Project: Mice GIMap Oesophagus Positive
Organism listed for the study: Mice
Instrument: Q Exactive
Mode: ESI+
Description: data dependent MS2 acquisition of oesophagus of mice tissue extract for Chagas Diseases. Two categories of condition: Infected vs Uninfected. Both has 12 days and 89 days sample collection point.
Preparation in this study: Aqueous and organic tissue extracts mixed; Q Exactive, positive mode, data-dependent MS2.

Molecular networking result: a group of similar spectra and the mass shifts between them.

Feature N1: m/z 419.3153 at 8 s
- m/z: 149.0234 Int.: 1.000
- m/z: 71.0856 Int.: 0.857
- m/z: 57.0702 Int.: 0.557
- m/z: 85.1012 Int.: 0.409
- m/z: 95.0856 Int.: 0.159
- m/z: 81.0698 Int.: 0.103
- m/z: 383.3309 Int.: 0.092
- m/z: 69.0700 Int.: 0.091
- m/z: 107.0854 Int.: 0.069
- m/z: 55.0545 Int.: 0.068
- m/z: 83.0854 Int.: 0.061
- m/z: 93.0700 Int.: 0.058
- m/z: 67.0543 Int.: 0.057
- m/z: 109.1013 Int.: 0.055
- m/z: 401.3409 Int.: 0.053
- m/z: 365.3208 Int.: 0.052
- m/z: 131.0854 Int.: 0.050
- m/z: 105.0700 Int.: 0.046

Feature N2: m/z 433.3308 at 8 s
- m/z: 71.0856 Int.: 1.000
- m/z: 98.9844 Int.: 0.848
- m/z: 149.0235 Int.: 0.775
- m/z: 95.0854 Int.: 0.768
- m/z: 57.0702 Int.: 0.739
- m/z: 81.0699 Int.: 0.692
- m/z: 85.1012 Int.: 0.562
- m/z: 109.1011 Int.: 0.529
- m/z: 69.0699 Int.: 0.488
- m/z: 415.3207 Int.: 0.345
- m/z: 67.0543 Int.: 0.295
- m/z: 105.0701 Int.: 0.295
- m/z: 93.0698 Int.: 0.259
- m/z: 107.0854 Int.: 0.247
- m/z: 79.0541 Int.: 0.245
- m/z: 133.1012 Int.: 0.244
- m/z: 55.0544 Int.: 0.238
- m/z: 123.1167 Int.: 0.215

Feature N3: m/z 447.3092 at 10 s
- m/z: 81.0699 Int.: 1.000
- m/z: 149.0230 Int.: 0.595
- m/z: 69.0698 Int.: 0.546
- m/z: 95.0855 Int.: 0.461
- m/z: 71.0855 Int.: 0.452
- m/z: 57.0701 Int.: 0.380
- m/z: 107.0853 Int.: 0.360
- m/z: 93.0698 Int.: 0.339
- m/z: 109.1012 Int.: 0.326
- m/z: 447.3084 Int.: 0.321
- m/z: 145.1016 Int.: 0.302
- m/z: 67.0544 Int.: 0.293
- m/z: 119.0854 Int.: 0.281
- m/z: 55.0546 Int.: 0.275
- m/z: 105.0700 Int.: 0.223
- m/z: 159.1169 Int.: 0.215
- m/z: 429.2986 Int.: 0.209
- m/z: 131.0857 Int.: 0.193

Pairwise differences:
N2 = N1 +CH2 (14.0154)
N3 = N2 +O -H2 (13.9785)

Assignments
N1: [M+H]+ of C26H42O4. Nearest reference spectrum Diisononyl phthalate, CC(C)CCCCCCOC(=O)c1ccccc1C(=O)OCCCCCCC(C)C; the fit is partial, so an isomer is as likely. Belongs to Benzenoids / Benzene and substituted derivatives.
N2: The ion is C27H45O4+. Class: Steroids and steroid derivatives.
N3: Fragment formulas: 149.0230 C8H5O3+, 81.0699 C6H9+. The ion is C27H43O5+.
